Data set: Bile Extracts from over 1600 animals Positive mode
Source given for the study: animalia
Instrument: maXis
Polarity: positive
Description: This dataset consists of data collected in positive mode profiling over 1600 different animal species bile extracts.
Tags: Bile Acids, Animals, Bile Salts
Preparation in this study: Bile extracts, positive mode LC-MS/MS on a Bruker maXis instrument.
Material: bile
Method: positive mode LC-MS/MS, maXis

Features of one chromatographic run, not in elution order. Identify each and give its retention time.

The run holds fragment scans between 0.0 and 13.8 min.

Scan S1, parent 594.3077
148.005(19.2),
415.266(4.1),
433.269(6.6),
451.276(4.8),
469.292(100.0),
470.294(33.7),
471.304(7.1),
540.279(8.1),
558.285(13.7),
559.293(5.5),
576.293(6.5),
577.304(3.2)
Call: Ion C29H49NNaO8S+, likely [M+Na]+ of C29H49NO8S; structure open. Estimated probability 0.94. RT = 4.1 min.
Fragment ions: 148.005 = C4H6NO3S+ | 471.304 = C27H44NaO5+ | 576.293 = C29H47NNaO7S+ loss of H2O

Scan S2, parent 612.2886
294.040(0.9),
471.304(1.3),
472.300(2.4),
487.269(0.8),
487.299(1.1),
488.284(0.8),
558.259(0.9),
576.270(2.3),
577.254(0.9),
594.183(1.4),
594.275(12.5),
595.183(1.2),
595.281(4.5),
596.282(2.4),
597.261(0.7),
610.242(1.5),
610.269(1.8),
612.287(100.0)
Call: Best formula C33H39F2N3O6 as [M+H]+; not identified further. RT = 4.4 min.
Fragment ions: 558.259 = C33H34F2N3O3+ loss of 3 H2O | 576.270 = C33H36F2N3O4+ loss of 2 H2O | 577.254 = C33H35F2N2O5+ loss of H2O + NH3 | 594.275 = C33H38F2N3O5+ loss of H2O | 612.287 = C33H40F2N3O6+ (precursor)

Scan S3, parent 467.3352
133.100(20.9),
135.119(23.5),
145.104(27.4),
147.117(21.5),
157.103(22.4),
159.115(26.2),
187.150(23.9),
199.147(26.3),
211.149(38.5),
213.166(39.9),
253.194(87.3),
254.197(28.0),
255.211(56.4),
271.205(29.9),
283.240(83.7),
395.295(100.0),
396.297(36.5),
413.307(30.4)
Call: Ion C27H47O6+, likely [M+H]+ of C27H46O6; structure open. Estimated probability 0.96. RT = 4.4 min.
Chance of each structure for C27H46O6 [M+H]+: CC(CCC(O)C(C)C1CCC2C3C(O)CC4CC(O)CCC4(C)C3CC(O)C12C)C(=O)O, p=0.07 | CC(CCC(O)C(C)C1C(O)CC2C3C(O)CC4CC(O)CCC4(C)C3CCC21C)C(=O)O, p=0.07 | CC(CCC(O)C(C)C1CC(O)C2C3C(O)CC4CC(O)CCC4(C)C3CCC12C)C(=O)O, p=0.05 | CC(CCC(O)C(C)C(=O)O)C1C(O)CC2C3C(O)CC4CC(O)CCC4(C)C3CCC21C, p=0.03 | CC(CCC(O)C(C)C(=O)O)C1CCC2C3C(O)CC4CC(O)CCC4(C)C3CC(O)C12C, p=0.03 | not listed, p=0.75
Fragment ions: 133.100 = C10H13+ | 147.117 = C11H15+ | 159.115 = C12H15+ | 199.147 = C15H19+ | 211.149 = C16H19+ | 253.194 = C19H25+ | 255.211 = C19H27+ | 395.295 = C27H39O2+ loss of H8O4 | 413.307 = C27H41O3+ loss of 3 H2O

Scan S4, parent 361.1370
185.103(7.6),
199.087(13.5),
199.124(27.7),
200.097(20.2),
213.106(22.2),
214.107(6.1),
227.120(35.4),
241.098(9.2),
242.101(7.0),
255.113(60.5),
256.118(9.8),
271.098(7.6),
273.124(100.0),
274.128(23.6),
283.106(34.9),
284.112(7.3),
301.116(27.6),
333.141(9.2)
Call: Ion C18H21N2O6+, likely [M+H]+ of C18H20N2O6; structure open. Estimated probability 0.92. RT = 3.5 min.
Chance of each structure for C18H20N2O6 [M+H]+: CC1=C(CCC(=O)O)C(=Cc2[nH]c(C=O)c(C)c2CCC(=O)O)NC1=O (in silico), p=0.09 | Cc1c(-c2[nH]c(C=O)c(CCC(=O)O)c2C)[nH]c(C=O)c1CCC(=O)O (in silico), p=0.03 | Cc1c(C=O)[nH]c(-c2[nH]c(C=O)c(C)c2CCC(=O)O)c1CCC(=O)O (in silico), p=0.03 | not listed, p=0.85
Fragment ions: 199.087 = C12H11N2O+ | 199.124 = C13H15N2+ | 241.098 = C14H13N2O2+ | 242.101 = C11H16NO5+ | 255.113 = C15H15N2O2+ | 271.098 = C16H15O4+ loss of C2H6N2O2 | 273.124 = C15H17N2O3+ loss of C3H4O3 | 283.106 = C16H15N2O3+ loss of C2H6O3 | 301.116 = C16H17N2O4+ loss of C2H4O2

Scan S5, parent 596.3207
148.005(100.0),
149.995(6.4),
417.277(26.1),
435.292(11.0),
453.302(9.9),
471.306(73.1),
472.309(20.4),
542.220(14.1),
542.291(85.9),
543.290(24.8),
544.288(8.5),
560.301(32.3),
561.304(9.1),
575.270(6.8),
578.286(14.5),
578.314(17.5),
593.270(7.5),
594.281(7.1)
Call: Level 3: related to the [M+Na]+ ion of Taurocholic acid, CC(CCC(O)=NCCS(=O)(=O)O)C1CCC2C3C(O)CC4CC(O)CCC4(C)C3CC(O)C12C, with +C3H6O (+58.0419 Da). That gives C29H51NO8S ([M+Na]+). The scaffold is a hypothesis. RT = 4.5 min.
Fragment ions: 471.306 = C27H44NaO5+ | 543.290 = C26H48NaO8S+ loss of C3H3N | 578.314 = C29H49NNaO7S+ loss of H2O
